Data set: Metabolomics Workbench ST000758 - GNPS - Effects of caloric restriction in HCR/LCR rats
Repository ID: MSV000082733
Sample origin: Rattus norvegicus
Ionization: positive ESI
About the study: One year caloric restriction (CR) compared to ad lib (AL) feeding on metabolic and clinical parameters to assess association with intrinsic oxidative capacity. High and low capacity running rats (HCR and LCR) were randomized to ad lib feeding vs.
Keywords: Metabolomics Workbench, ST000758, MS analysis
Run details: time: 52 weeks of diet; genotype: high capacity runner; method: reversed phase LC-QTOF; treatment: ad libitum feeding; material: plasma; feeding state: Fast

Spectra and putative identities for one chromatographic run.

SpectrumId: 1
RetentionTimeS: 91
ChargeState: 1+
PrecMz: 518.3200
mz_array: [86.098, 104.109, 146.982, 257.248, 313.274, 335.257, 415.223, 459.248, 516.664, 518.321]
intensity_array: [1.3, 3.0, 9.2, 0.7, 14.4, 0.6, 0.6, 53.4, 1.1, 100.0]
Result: Ion formula C24H50NNaO7P+; adduct and structure open. Likely class: Glycerophospholipids. Estimated probability 1.00.
Annotated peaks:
  518.321 C24H50NNaO7P+ (precursor)
  459.248 C21H41NaO7P+ loss of C3H9N
  313.274 C19H37O3+
  146.982 C2H5NaO4P+
  104.109 C5H14NO+

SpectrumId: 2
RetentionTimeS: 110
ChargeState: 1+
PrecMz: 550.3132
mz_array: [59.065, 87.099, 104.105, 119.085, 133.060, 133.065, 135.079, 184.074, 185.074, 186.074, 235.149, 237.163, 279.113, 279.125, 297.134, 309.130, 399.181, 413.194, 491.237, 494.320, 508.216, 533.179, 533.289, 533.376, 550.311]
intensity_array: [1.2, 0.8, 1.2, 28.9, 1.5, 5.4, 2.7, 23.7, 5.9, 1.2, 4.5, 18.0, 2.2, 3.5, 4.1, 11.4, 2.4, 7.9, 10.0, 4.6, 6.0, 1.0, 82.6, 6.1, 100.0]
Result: Precursor ion composition C23H45ClN7O6+; no structure assigned.
Annotated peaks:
  550.311 C23H45ClN7O6+ (precursor)
  533.289 C23H42ClN6O6+ loss of NH3
  494.320 C21H45ClN7O4+ loss of C2O2
  491.237 C20H36ClN6O6+ loss of C3H9N
  413.194 C14H30ClN6O6+ loss of C9H15N
  235.149 C18H19+
  185.074 C10H14ClO+
  184.074 C6H15ClNO3+
  133.065 C9H9O+
  119.085 C9H11+

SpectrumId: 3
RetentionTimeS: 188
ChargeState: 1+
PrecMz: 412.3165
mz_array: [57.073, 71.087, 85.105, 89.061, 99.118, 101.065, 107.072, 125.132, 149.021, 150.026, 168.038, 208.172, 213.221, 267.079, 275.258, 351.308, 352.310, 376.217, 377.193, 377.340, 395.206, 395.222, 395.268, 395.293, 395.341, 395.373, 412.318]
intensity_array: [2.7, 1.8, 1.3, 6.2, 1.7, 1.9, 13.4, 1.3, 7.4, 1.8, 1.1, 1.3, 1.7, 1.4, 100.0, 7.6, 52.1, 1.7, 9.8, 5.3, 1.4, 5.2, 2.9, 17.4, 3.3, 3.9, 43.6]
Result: Formula C22H41N3O4 ([M+H]+), rings plus double bonds: 4. No structure assigned.
Annotated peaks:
  412.318 C22H42N3O4+ (precursor)
  395.293 C22H39N2O4+ loss of NH3
  275.258 C16H35O3+ loss of C6H7N3O
  107.072 C4H11O3+

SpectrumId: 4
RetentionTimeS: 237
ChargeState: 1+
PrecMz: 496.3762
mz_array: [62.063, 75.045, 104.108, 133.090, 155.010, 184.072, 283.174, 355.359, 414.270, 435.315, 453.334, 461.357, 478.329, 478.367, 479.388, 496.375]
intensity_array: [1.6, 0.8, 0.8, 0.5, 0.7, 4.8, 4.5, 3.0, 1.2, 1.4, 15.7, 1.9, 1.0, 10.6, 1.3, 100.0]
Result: Ion formula C25H55NO6P+; adduct and structure open. Likely class: Glycerophospholipids. Estimated probability 0.93.
Annotated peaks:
  496.375 C25H55NO6P+ (precursor)
  478.367 C25H53NO5P+ loss of H2O
  453.334 C23H50O6P+ loss of C2H5N
  355.359 C23H47O2+ loss of C2H8NO4P
  155.010 C3H8O5P+
  104.108 C5H14NO+
  75.045 C3H7O2+

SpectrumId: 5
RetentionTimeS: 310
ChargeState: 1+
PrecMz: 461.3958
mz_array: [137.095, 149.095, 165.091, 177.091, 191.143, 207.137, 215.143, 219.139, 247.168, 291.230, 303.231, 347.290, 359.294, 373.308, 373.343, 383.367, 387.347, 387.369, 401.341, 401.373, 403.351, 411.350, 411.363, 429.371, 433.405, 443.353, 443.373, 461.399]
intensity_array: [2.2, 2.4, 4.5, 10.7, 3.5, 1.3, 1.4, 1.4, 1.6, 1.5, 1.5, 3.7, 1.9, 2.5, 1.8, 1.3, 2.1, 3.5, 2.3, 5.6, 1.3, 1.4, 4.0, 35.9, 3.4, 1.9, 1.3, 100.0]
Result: Ion C30H53O3+, likely [M+H]+ of C30H52O3; structure open. Estimated probability 0.90.
Annotated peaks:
  461.399 C30H53O3+ (precursor)
  433.405 C29H53O2+ loss of CO
  429.371 C29H49O2+ loss of CH4O
  411.363 C29H47O+ loss of CH6O2
  401.341 C27H45O2+ loss of C3H8O
  359.294 C24H39O2+ loss of C6H14O
  303.231 C20H31O2+ loss of C10H22O
  191.143 C13H19O+
  177.091 C11H13O2+
  165.091 C10H13O2+
  137.095 C9H13O+
Structure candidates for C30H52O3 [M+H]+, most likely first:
  23% COC12OC(C)(CCCC(C)CCCC(C)CCCC(C)C)CCC1=C(C)C(=O)C(C)=C2C
  11% COCc1c(C)c(C)c(O)c2c1OC(C)(CCCC(C)CCCC(C)CCCC(C)C)CC2
  6% COCc1c(C)c2c(c(C)c1O)CCC(C)(CCCC(C)CCCC(C)CCCC(C)C)O2
  6% COC1Cc2c(C)c(O)c(C)c(C)c2OC1(C)CCCC(C)CCCC(C)CCCC(C)C
  6% COC(C)(CCCC(C)CCCC(C)CCCC(C)C)CCC1=C(C)C(=O)C(C)=C(C)C1=O
  48% none of these

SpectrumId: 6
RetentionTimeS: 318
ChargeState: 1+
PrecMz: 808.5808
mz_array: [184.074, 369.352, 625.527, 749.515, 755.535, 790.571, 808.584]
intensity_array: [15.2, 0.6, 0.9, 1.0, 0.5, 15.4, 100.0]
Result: Ion C46H83NO8P+, likely [M+H]+ of C46H82NO8P; structure open. Likely class: Glycerophospholipids. Estimated probability 0.93.
Annotated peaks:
  808.584 C46H83NO8P+ (precursor)
  790.571 C46H81NO7P+ loss of H2O
  749.515 C43H74O8P+ loss of C3H9N
  184.074 C5H15NO4P+

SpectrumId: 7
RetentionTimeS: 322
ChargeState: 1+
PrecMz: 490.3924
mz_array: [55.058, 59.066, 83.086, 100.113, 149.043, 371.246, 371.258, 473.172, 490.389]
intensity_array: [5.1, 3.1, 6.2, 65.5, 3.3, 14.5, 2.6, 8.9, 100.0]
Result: Ion C30H52NO4+, likely [M+H]+ of C30H51NO4; structure open. Likely class: Steroids and steroid derivatives. Estimated probability 0.93.
Annotated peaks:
  490.389 C30H52NO4+ (precursor)
  100.113 C6H14N+
  83.086 C6H11+

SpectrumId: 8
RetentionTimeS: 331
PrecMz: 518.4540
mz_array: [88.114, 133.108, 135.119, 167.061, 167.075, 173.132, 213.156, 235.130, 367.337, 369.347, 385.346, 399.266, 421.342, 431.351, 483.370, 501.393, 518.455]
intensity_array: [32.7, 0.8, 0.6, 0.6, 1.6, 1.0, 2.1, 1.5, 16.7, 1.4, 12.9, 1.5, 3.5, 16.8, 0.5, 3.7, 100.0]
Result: Not annotated.

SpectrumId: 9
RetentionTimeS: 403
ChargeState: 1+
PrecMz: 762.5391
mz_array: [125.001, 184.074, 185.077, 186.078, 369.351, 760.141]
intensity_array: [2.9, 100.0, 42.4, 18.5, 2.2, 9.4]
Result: [M+H]+ of PC O-36:7, C44H76NO7P (rule-based lipid annotation). Only the total of carbons and double bonds is known.
Annotated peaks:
  184.074 C5H15NO4P+

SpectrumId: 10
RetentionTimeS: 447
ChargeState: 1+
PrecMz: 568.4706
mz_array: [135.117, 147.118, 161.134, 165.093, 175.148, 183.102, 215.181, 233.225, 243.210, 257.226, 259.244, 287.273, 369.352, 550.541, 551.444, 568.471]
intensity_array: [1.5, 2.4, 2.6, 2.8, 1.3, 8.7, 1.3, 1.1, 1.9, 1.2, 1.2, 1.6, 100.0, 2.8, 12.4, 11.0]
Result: Ion formula probably C37H62NO3+. Estimated probability 0.79.
Annotated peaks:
  568.471 C37H62NO3+ (precursor)
  551.444 C37H59O3+ loss of NH3
  369.352 C27H45+ loss of C10H17NO3
  183.102 C10H15O3+

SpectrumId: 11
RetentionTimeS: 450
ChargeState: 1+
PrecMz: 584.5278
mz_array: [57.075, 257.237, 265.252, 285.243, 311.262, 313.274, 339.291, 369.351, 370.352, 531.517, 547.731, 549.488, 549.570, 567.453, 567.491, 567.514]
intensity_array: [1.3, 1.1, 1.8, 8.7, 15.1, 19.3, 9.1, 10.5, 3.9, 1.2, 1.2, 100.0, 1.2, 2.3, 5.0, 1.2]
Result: Ion C35H70NO5+, likely [M+NH4]+ of C35H66O5; structure open. Estimated probability 0.99.
Annotated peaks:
  549.488 C35H65O4+ loss of H2O + NH3
  339.291 C21H39O3+
  313.274 C19H37O3+
  311.262 C22H33N+•
  285.243 C17H33O3+

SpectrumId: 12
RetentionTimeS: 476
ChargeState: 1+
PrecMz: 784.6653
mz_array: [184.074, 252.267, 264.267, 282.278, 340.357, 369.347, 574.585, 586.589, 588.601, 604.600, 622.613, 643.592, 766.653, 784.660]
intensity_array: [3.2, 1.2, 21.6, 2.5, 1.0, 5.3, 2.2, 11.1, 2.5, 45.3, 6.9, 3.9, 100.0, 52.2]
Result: Tentative: HexCer 18:1;O2/22:0 (C46H89NO8, [M+H]+). Double-bond positions are not determined.
Annotated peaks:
  784.660 C46H90NO8+ (precursor)
  766.653 C46H88NO7+ loss of H2O
  604.600 C40H78NO2+ loss of C6H12O6
  586.589 C40H76NO+ loss of C6H14O7
  282.278 C18H36NO+
  252.267 C17H34N+

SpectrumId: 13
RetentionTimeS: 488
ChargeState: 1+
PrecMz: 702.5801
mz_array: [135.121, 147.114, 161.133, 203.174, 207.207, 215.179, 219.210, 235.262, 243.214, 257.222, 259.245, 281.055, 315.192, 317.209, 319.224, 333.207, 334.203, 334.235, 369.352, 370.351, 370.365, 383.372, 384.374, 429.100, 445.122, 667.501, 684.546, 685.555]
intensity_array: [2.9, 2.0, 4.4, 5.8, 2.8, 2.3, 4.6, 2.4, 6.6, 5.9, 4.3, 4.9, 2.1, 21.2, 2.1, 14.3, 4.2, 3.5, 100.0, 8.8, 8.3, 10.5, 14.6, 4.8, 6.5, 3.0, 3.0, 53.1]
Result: Ion formula C47H76NO3+; adduct and structure open. This ion alone may not settle the call. Estimated probability 0.92.
Annotated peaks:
  685.555 C47H73O3+ loss of NH3
  384.374 C28H48+•
  369.352 C27H45+
  259.245 C19H31+
  219.210 C16H27+
  161.133 C12H17+

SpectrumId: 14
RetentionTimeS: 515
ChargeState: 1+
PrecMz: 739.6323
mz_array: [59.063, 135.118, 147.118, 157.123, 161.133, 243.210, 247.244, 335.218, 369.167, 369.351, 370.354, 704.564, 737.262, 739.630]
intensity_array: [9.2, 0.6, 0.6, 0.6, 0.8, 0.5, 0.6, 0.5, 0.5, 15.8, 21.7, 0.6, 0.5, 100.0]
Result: Ion formula C47H83N2O4+; adduct and structure open. This ion alone may not settle the call. Estimated probability 0.93.

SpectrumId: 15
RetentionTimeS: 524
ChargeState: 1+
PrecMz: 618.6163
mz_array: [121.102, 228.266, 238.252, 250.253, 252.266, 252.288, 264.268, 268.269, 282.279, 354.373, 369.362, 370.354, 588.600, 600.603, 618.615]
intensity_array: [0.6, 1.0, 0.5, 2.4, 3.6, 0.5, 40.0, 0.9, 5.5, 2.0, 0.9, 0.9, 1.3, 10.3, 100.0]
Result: Ion formula C41H80NO2+; adduct and structure open. Estimated probability 1.00.
Annotated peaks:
  618.615 C41H80NO2+ (precursor)
  354.373 C23H48NO+
  282.279 C18H36NO+
  264.268 C18H34N+
  250.253 C17H32N+

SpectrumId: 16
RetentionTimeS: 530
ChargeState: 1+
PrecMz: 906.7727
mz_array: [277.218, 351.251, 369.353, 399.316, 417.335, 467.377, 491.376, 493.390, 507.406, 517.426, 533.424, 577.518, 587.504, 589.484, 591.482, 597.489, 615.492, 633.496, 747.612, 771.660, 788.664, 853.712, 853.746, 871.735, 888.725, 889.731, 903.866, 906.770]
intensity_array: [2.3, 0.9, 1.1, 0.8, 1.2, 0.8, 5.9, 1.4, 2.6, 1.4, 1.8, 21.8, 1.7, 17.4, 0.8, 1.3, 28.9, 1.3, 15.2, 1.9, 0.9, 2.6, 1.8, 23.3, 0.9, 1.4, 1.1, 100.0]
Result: Level 4: C55H100O8 | [M+NH4]+.
Annotated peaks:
  906.770 C55H104NO8+ (precursor)
  871.735 C55H99O7+ loss of H2O + NH3
  853.746 C52H101O8+ loss of C3H3N
  747.612 C46H83O7+ loss of C9H21NO
  589.484 C37H65O5+
  587.504 C38H67O4+
  577.518 C37H69O4+
  533.424 C33H57O5+
  517.426 C33H57O4+
  507.406 C31H55O5+
  493.390 C30H53O5+
  491.376 C30H51O5+
  417.335 C27H45O3+
  277.218 C18H29O2+

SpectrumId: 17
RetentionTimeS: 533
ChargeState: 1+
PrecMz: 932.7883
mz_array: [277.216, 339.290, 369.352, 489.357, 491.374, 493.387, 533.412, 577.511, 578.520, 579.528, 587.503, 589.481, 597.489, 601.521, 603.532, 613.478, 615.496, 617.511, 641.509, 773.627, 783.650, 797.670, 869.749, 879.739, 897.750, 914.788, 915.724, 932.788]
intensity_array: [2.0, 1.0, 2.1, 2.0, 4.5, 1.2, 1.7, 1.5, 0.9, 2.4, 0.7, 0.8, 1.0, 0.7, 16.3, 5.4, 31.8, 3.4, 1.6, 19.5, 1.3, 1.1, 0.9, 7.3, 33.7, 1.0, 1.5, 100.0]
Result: Ion formula C57H106NO8+; adduct and structure open. Likely class: Glycerolipids. Estimated probability 1.00.
Annotated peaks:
  932.788 C57H106NO8+ (precursor)
  897.750 C57H101O7+ loss of H2O + NH3
  773.627 C48H85O7+ loss of C9H21NO
  617.511 C39H69O5+
  615.496 C39H67O5+
  603.532 C39H71O4+
  491.374 C30H51O5+
  369.352 C27H45+
  277.216 C18H29O2+

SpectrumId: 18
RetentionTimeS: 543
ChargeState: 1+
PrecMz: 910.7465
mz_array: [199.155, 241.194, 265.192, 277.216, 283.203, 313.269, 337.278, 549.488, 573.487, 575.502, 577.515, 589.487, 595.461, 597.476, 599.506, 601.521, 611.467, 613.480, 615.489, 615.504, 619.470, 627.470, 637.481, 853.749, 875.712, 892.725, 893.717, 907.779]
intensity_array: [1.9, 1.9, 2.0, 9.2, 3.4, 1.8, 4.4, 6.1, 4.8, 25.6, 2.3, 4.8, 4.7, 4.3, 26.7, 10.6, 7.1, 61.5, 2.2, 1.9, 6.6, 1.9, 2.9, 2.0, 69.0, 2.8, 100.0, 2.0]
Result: Ion formula C55H101NNaO7+; adduct and structure open. This ion alone may not settle the call. Estimated probability 0.97.
Annotated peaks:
  893.717 C55H98NaO7+ loss of NH3
  611.467 C37H64NaO5+
  595.461 C35H63O7+
  589.487 C37H65O5+

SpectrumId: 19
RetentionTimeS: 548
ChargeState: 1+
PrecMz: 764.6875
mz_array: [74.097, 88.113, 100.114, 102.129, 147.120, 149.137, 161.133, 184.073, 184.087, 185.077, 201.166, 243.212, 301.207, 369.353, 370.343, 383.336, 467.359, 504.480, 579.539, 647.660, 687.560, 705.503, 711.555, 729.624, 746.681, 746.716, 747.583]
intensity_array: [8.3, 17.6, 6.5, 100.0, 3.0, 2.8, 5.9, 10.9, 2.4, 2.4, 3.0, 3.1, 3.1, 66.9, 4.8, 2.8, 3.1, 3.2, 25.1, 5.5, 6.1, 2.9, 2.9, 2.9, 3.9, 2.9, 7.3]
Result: Ion formula C51H90NO3+; adduct and structure open. Estimated probability 0.91.
Annotated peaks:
  579.539 C40H69NO+•
  369.353 C27H45+
  161.133 C12H17+

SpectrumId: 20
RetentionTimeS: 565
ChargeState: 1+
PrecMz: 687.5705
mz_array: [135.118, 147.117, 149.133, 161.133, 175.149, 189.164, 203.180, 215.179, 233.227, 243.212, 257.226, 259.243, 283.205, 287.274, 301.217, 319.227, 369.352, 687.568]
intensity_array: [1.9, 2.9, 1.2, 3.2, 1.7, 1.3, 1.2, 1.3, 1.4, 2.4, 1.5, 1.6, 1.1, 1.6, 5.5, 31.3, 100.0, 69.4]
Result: Ion formula C47H75O3+; adduct and structure open. This ion alone may not settle the call. Estimated probability 0.92.
Annotated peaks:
  687.568 C47H75O3+ (precursor)
  369.352 C27H45+
  319.227 C20H31O3+
  301.217 C20H29O2+

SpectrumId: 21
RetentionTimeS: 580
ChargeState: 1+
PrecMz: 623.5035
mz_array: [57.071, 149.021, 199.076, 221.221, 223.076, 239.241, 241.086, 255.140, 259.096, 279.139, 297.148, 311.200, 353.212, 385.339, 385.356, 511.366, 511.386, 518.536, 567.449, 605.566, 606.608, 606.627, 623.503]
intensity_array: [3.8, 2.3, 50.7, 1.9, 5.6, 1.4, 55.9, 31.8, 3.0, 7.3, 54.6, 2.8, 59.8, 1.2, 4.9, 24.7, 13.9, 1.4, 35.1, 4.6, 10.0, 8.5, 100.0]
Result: Ion formula C41H67O4+; adduct and structure open. Estimated probability 0.93.
Annotated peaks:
  623.503 C41H67O4+ (precursor)
  353.212 C23H29O3+
  311.200 C21H27O2+
  297.148 C19H21O3+
  279.139 C19H19O2+
  259.096 C15H15O4+
  255.140 C17H19O2+
  241.086 C15H13O3+
  223.076 C15H11O2+
  199.076 C13H11O2+
  57.071 C4H9+

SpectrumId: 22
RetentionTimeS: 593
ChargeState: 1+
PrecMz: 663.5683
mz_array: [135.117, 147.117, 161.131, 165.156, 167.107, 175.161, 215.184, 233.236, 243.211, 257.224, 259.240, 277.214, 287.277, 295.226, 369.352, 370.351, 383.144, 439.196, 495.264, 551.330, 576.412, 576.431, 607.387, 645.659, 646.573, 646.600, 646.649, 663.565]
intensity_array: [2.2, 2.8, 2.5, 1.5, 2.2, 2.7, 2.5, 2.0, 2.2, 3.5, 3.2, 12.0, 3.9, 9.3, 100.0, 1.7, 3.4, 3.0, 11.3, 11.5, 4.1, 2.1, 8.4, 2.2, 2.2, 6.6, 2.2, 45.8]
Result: Ion formula C45H75O3+; adduct and structure open. This ion alone may not settle the call. Estimated probability 0.95.
Annotated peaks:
  369.352 C27H45+
  295.226 C18H31O3+
